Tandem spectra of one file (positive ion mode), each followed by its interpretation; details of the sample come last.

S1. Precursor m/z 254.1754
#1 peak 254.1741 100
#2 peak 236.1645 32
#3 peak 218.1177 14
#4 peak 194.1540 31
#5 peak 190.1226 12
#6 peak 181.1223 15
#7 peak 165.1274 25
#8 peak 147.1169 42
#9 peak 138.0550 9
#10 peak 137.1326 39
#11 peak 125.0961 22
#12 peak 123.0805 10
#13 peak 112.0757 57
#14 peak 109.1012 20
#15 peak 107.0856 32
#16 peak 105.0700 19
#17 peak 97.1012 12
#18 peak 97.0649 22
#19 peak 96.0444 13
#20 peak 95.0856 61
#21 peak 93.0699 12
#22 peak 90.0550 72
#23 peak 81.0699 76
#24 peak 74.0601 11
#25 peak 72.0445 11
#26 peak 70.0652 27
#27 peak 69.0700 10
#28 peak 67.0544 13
The ion is C14H24NO3+. Confidence 1.00. RT = 4.3 min.
Assigned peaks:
  m/z 67.0544 C5H7+
  m/z 69.0700 C5H9+
  m/z 70.0652 C4H8N+
  m/z 72.0445 C3H6NO+
  m/z 74.0601 C3H8NO+
  m/z 81.0699 C6H9+
  m/z 90.0550 C3H8NO2+
  m/z 93.0699 C7H9+
  m/z 95.0856 C7H11+
  m/z 96.0444 C5H6NO+
  m/z 97.0649 C6H9O+
  m/z 97.1012 C7H13+
  m/z 105.0700 C8H9+
  m/z 107.0856 C8H11+
  m/z 109.1012 C8H13+
  m/z 112.0757 C6H10NO+
  m/z 123.0805 C8H11O+
  m/z 125.0961 C8H13O+
  m/z 137.1326 C10H17+
  m/z 138.0550 C7H8NO2+
  m/z 147.1169 C11H15+
  m/z 165.1274 C11H17O+
  m/z 181.1223 C11H17O2+
  m/z 190.1226 C12H16NO+
  m/z 194.1540 C12H20NO+
  m/z 236.1645 C14H22NO2+
  m/z 254.1741 precursor

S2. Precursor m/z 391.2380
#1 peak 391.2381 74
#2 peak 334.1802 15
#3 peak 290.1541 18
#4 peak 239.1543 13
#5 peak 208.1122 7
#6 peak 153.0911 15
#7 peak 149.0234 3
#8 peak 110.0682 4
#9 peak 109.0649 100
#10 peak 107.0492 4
Tentative composition C25H31N2O2+. Confidence 0.65. RT = 4.3 min.
Assigned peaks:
  m/z 107.0492 C7H7O+
  m/z 109.0649 C7H9O+
  m/z 153.0911 C9H13O2+
  m/z 208.1122 C15H14N+
  m/z 239.1543 C16H19N2+
  m/z 290.1541 C20H20NO+
  m/z 334.1802 C22H24NO2+
  m/z 391.2381 precursor

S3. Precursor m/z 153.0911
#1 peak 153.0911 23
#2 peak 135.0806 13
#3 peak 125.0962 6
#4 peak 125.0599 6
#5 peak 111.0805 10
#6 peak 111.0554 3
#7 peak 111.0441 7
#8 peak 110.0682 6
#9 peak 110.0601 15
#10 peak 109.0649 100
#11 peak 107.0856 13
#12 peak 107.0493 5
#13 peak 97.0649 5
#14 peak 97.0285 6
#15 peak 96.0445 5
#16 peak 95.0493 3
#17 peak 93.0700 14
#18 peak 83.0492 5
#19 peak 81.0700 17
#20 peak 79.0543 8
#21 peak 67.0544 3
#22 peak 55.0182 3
The ion is C9H13O2+. May be an in-source fragment. Confidence 1.00. RT = 4.3 min.
Assigned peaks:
  m/z 79.0543 C6H7+
  m/z 81.0700 C6H9+
  m/z 83.0492 C5H7O+
  m/z 93.0700 C7H9+
  m/z 97.0285 C5H5O2+
  m/z 97.0649 C6H9O+
  m/z 107.0493 C7H7O+
  m/z 107.0856 C8H11+
  m/z 109.0649 C7H9O+
  m/z 111.0441 C6H7O2+
  m/z 111.0805 C7H11O+
  m/z 125.0599 C7H9O2+
  m/z 125.0962 C8H13O+
  m/z 135.0806 C9H11O+
  m/z 153.0911 precursor

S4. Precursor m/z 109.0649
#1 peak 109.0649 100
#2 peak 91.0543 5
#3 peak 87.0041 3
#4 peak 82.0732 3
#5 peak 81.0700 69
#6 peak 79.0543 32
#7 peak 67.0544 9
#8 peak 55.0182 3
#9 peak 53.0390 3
The ion is C7H9O+. Confidence 1.00. RT = 4.3 min.
Assigned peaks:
  m/z 53.0390 C4H5+
  m/z 67.0544 C5H7+
  m/z 79.0543 C6H7+
  m/z 81.0700 C6H9+
  m/z 91.0543 C7H7+
  m/z 109.0649 precursor

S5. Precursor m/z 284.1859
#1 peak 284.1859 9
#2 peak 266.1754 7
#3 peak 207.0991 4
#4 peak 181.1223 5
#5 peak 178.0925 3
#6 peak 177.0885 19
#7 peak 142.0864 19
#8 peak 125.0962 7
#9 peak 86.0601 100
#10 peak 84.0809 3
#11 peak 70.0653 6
The ion is C15H26NO4+. Confidence 1.00. RT = 4.3 min.
Assigned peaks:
  m/z 70.0653 C4H8N+
  m/z 86.0601 C4H8NO+
  m/z 125.0962 C8H13O+
  m/z 142.0864 C7H12NO2+
  m/z 181.1223 C11H17O2+
  m/z 266.1754 C15H24NO3+
  m/z 284.1859 precursor

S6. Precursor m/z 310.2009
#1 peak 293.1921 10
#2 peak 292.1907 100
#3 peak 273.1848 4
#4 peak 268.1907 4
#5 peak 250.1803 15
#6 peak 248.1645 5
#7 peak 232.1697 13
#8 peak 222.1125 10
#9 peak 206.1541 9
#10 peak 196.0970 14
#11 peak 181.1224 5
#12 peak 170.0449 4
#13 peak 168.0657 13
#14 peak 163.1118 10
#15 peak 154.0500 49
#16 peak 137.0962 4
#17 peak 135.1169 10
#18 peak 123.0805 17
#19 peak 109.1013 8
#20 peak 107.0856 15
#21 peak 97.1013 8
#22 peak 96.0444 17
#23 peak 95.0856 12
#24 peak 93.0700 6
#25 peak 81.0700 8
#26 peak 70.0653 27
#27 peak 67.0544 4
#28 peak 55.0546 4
The ion is C17H28NO4+. Confidence 1.00. RT = 4.4 min.
Assigned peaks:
  m/z 55.0546 C4H7+
  m/z 67.0544 C5H7+
  m/z 70.0653 C4H8N+
  m/z 81.0700 C6H9+
  m/z 93.0700 C7H9+
  m/z 95.0856 C7H11+
  m/z 96.0444 C5H6NO+
  m/z 97.1013 C7H13+
  m/z 107.0856 C8H11+
  m/z 109.1013 C8H13+
  m/z 123.0805 C8H11O+
  m/z 135.1169 C10H15+
  m/z 137.0962 C9H13O+
  m/z 154.0500 C7H8NO3+
  m/z 163.1118 C11H15O+
  m/z 168.0657 C8H10NO3+
  m/z 170.0449 C7H8NO4+
  m/z 181.1224 C11H17O2+
  m/z 196.0970 C10H14NO3+
  m/z 206.1541 C13H20NO+
  m/z 222.1125 C12H16NO3+
  m/z 232.1697 C15H22NO+
  m/z 248.1645 C15H22NO2+
  m/z 250.1803 C15H24NO2+
  m/z 268.1907 C15H26NO3+
  m/z 292.1907 C17H26NO3+

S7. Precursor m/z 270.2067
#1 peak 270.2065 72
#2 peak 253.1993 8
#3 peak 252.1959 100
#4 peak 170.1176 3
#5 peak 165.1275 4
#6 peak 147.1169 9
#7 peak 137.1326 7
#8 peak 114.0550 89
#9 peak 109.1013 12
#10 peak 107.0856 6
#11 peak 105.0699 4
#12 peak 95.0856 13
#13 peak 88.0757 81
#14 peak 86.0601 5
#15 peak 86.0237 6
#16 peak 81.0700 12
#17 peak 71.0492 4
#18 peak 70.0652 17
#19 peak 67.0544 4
C15H28NO3+; most likely C15H27NO3 as [M+H]+. No structure assigned. Confidence 0.98. RT = 4.4 min.
Assigned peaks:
  m/z 70.0652 C4H8N+
  m/z 81.0700 C6H9+
  m/z 86.0237 C3H4NO2+
  m/z 86.0601 C4H8NO+
  m/z 88.0757 C4H10NO+
  m/z 95.0856 C7H11+
  m/z 107.0856 C8H11+
  m/z 109.1013 C8H13+
  m/z 114.0550 C5H8NO2+
  m/z 137.1326 C10H17+
  m/z 147.1169 C11H15+
  m/z 252.1959 C15H26NO2+
  m/z 270.2065 precursor

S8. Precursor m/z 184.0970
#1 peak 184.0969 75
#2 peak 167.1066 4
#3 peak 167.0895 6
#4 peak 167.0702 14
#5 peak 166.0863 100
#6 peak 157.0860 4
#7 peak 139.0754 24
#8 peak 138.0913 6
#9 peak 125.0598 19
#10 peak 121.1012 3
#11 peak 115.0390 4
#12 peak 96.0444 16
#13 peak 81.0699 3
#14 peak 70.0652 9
C9H14NO3+; most likely C9H13NO3 as [M+H]+. No structure assigned. Confidence 0.80. RT = 4.4 min.
Assigned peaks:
  m/z 70.0652 C4H8N+
  m/z 96.0444 C5H6NO+
  m/z 125.0598 C7H9O2+
  m/z 138.0913 C8H12NO+
  m/z 139.0754 C8H11O2+
  m/z 166.0863 C9H12NO2+
  m/z 167.0702 C9H11O3+
  m/z 184.0969 precursor
Candidates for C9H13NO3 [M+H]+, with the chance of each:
  3-Aipta, CC(=O)C1=C(O)C(C(C)C)NC1=O (0.16)
  something else (0.84)

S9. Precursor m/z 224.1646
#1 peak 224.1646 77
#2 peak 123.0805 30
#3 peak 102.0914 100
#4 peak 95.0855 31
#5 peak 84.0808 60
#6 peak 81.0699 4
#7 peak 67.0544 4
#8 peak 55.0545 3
The ion is C13H22NO2+. Confidence 1.00. RT = 4.4 min.
Assigned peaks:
  m/z 67.0544 C5H7+
  m/z 84.0808 C5H10N+
  m/z 95.0855 C7H11+
  m/z 102.0914 C5H12NO+
  m/z 123.0805 C8H11O+
  m/z 224.1646 precursor

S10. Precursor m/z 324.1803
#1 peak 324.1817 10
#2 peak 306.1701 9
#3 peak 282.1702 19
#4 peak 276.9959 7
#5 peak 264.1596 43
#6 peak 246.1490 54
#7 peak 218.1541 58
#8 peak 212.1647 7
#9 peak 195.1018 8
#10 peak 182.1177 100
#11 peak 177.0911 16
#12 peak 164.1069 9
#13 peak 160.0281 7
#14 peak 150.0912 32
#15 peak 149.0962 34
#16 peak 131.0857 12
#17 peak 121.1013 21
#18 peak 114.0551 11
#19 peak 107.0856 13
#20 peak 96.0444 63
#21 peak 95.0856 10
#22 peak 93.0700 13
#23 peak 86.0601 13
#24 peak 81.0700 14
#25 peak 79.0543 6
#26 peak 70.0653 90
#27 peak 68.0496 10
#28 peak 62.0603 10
The ion is C17H26NO5+. Confidence 1.00. RT = 4.4 min.
Assigned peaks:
  m/z 62.0603 C2H8NO+
  m/z 68.0496 C4H6N+
  m/z 70.0653 C4H8N+
  m/z 79.0543 C6H7+
  m/z 81.0700 C6H9+
  m/z 86.0601 C4H8NO+
  m/z 93.0700 C7H9+
  m/z 95.0856 C7H11+
  m/z 96.0444 C5H6NO+
  m/z 107.0856 C8H11+
  m/z 114.0551 C5H8NO2+
  m/z 121.1013 C9H13+
  m/z 131.0857 C10H11+
  m/z 149.0962 C10H13O+
  m/z 150.0912 C9H12NO+
  m/z 164.1069 C10H14NO+
  m/z 177.0911 C11H13O2+
  m/z 182.1177 C10H16NO2+
  m/z 195.1018 C11H15O3+
  m/z 212.1647 C12H22NO2+
  m/z 218.1541 C14H20NO+
  m/z 246.1490 C15H20NO2+
  m/z 264.1596 C15H22NO3+
  m/z 282.1702 C15H24NO4+
  m/z 306.1701 C17H24NO4+
  m/z 324.1817 precursor

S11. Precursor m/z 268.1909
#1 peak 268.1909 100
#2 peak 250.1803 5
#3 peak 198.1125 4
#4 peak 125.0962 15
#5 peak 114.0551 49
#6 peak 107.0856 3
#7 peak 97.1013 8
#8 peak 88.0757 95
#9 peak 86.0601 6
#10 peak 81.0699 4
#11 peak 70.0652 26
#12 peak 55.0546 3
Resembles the [M+H]+ spectrum of 1-[2-(hydroxymethyl)pyrrolidin-1-yl]-2-methyldec-8-ene-1,3-dione (CC=CCCCCC(=O)C(C)C(=O)N1CCCC1CO, m/z 282.2064); the precursor differs by -CH2. That gives C15H25NO3 ([M+H]+). Reads as one CH2 fewer (demethylated form or lower homolog). The scaffold is a hypothesis. RT = 4.4 min.
Assigned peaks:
  m/z 55.0546 C4H7+
  m/z 70.0652 C4H8N+
  m/z 81.0699 C6H9+
  m/z 86.0601 C4H8NO+
  m/z 88.0757 C4H10NO+
  m/z 97.1013 C7H13+
  m/z 107.0856 C8H11+
  m/z 114.0551 C5H8NO2+
  m/z 125.0962 C8H13O+
  m/z 198.1125 C10H16NO3+
  m/z 250.1803 C15H24NO2+
  m/z 268.1909 precursor

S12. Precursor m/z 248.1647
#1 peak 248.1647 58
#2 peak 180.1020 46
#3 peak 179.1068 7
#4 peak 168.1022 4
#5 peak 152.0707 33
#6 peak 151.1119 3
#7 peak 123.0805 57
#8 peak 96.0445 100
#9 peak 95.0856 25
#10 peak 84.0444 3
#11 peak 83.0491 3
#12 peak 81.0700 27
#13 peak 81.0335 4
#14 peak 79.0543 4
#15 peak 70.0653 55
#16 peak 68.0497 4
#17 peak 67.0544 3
The ion is C15H22NO2+. Confidence 1.00. RT = 4.4 min.
Assigned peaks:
  m/z 70.0653 C4H8N+
  m/z 81.0700 C6H9+
  m/z 95.0856 C7H11+
  m/z 96.0445 C5H6NO+
  m/z 123.0805 C8H11O+
  m/z 152.0707 C8H10NO2+
  m/z 179.1068 C11H15O2+
  m/z 180.1020 C10H14NO2+
  m/z 248.1647 precursor

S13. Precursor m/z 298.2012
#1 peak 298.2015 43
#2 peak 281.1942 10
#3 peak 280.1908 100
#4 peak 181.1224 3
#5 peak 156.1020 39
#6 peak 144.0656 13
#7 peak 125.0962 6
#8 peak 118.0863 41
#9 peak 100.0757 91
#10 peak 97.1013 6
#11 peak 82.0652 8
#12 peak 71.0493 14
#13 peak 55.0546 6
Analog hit: 1-[2-(hydroxymethyl)pyrrolidin-1-yl]-2-methyldec-8-ene-1,3-dione | CC=CCCCCC(=O)C(C)C(=O)N1CCCC1CO | [M+H]+ | delta +15.9949 | +O. Formula C16H27NO4, [M+H]+. Reads as an extra oxygen (hydroxylated or oxidized form). The link is tentative. RT = 4.5 min.
Assigned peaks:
  m/z 55.0546 C4H7+
  m/z 71.0493 C4H7O+
  m/z 82.0652 C5H8N+
  m/z 97.1013 C7H13+
  m/z 100.0757 C5H10NO+
  m/z 118.0863 C5H12NO2+
  m/z 125.0962 C8H13O+
  m/z 144.0656 C6H10NO3+
  m/z 156.1020 C8H14NO2+
  m/z 181.1224 C11H17O2+
  m/z 280.1908 C16H26NO3+
  m/z 298.2015 precursor

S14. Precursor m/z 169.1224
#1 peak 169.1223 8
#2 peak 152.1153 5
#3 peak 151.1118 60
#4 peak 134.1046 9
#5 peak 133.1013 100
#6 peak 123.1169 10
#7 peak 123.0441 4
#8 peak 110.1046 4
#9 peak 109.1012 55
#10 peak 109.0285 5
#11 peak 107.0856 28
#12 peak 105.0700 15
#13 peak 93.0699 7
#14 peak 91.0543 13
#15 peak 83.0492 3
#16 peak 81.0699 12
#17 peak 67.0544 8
The ion is C10H17O2+. Class: Lactones. Confidence 1.00. RT = 4.5 min.
Assigned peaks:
  m/z 67.0544 C5H7+
  m/z 81.0699 C6H9+
  m/z 91.0543 C7H7+
  m/z 93.0699 C7H9+
  m/z 105.0700 C8H9+
  m/z 107.0856 C8H11+
  m/z 109.1012 C8H13+
  m/z 123.1169 C9H15+
  m/z 133.1013 C10H13+
  m/z 151.1118 C10H15O+
  m/z 169.1223 precursor

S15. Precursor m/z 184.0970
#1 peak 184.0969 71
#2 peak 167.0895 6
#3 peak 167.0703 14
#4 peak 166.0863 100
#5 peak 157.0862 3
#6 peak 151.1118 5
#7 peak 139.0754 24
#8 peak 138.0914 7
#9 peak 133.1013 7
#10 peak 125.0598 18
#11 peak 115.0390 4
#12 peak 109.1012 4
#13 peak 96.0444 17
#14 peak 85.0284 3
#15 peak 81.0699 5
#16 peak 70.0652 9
C9H14NO3+; most likely C9H13NO3 as [M+H]+. No structure assigned. Confidence 0.80. RT = 4.5 min.
Assigned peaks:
  m/z 70.0652 C4H8N+
  m/z 81.0699 C6H9+
  m/z 96.0444 C5H6NO+
  m/z 109.1012 C8H13+
  m/z 125.0598 C7H9O2+
  m/z 138.0914 C8H12NO+
  m/z 139.0754 C8H11O2+
  m/z 166.0863 C9H12NO2+
  m/z 167.0703 C9H11O3+
  m/z 184.0969 precursor
Candidates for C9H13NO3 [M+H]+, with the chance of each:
  3-Aipta, CC(=O)C1=C(O)C(C(C)C)NC1=O (0.16)
  something else (0.84)

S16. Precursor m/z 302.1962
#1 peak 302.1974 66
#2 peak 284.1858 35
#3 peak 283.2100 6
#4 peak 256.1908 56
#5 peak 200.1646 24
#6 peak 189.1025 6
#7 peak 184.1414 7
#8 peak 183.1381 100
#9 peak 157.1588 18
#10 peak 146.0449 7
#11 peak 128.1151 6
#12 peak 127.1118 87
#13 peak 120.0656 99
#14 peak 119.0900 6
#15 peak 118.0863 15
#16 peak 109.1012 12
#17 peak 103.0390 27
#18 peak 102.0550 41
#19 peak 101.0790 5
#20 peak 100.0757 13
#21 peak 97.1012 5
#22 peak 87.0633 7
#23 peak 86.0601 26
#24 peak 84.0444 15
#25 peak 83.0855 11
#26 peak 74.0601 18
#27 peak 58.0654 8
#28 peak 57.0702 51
C15H28NO5+; most likely C15H27NO5 as [M+H]+. No structure assigned. Confidence 0.99. RT = 4.6 min.
Assigned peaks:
  m/z 57.0702 C4H9+
  m/z 58.0654 C3H8N+
  m/z 74.0601 C3H8NO+
  m/z 83.0855 C6H11+
  m/z 84.0444 C4H6NO+
  m/z 86.0601 C4H8NO+
  m/z 97.1012 C7H13+
  m/z 100.0757 C5H10NO+
  m/z 102.0550 C4H8NO2+
  m/z 103.0390 C4H7O3+
  m/z 109.1012 C8H13+
  m/z 118.0863 C5H12NO2+
  m/z 120.0656 C4H10NO3+
  m/z 127.1118 C8H15O+
  m/z 146.0449 C5H8NO4+
  m/z 157.1588 C10H21O+
  m/z 183.1381 C11H19O2+
  m/z 200.1646 C11H22NO2+
  m/z 256.1908 C14H26NO3+
  m/z 284.1858 C15H26NO4+
  m/z 302.1974 precursor

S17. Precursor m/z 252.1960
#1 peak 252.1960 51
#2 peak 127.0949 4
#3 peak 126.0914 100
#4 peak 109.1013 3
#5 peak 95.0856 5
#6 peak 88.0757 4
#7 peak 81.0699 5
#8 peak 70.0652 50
The ion is C15H26NO2+. Confidence 1.00. RT = 4.6 min.
Assigned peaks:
  m/z 70.0652 C4H8N+
  m/z 81.0699 C6H9+
  m/z 95.0856 C7H11+
  m/z 126.0914 C7H12NO+
  m/z 252.1960 precursor

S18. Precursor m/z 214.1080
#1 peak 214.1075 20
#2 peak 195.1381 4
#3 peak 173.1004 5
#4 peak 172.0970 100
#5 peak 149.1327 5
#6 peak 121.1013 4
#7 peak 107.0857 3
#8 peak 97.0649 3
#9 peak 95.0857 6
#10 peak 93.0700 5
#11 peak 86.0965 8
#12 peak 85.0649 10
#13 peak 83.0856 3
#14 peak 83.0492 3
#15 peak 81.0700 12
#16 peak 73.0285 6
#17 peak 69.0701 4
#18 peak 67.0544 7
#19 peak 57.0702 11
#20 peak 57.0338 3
The ion is C10H16NO4+. Confidence 1.00. RT = 4.6 min.
Assigned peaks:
  m/z 57.0702 C4H9+
  m/z 67.0544 C5H7+
  m/z 69.0701 C5H9+
  m/z 73.0285 C3H5O2+
  m/z 81.0700 C6H9+
  m/z 85.0649 C5H9O+
  m/z 86.0965 C5H12N+
  m/z 93.0700 C7H9+
  m/z 95.0857 C7H11+
  m/z 172.0970 C8H14NO3+
  m/z 214.1075 precursor

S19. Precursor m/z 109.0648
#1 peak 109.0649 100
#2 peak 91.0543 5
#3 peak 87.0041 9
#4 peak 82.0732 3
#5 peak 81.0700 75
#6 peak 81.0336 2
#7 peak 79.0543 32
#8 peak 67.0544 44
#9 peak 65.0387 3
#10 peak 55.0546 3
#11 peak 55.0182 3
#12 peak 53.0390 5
The ion is C7H9O+. Confidence 1.00. RT = 4.6 min.
Assigned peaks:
  m/z 53.0390 C4H5+
  m/z 67.0544 C5H7+
  m/z 79.0543 C6H7+
  m/z 81.0700 C6H9+
  m/z 91.0543 C7H7+
  m/z 109.0649 precursor

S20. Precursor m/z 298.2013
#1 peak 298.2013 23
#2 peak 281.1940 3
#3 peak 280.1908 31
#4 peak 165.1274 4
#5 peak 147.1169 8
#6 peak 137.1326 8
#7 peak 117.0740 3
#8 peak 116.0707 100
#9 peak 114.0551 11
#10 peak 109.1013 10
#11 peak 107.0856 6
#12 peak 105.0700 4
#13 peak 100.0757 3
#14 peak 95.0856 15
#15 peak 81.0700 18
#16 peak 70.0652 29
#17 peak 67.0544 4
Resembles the [M+H]+ spectrum of 3-hydroxydecanoyl proline (CCCCCCCC(O)CC(=O)N1CCCC1C(=O)O, m/z 286.2013); the precursor differs by +C. That gives C16H27NO4 ([M+H]+). The link is tentative. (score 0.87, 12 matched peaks). RT = 4.6 min.
Assigned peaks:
  m/z 67.0544 C5H7+
  m/z 70.0652 C4H8N+
  m/z 81.0700 C6H9+
  m/z 95.0856 C7H11+
  m/z 105.0700 C8H9+
  m/z 107.0856 C8H11+
  m/z 114.0551 C5H8NO2+
  m/z 116.0707 C5H10NO2+
  m/z 147.1169 C11H15+
  m/z 165.1274 C11H17O+
  m/z 280.1908 C16H26NO3+
  m/z 298.2013 precursor

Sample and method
Organism listed for the study: Alternaria
MS platform: Q Exactive
Preparation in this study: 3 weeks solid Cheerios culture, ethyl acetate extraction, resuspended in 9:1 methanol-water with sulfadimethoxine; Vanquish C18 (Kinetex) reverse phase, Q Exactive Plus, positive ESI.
Extract: ethyl acetate
Time: 3 weeks
Method: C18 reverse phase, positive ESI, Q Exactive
Material: fungal culture extract
Data set: Chemical and Genetic Fungal Diversity
Repository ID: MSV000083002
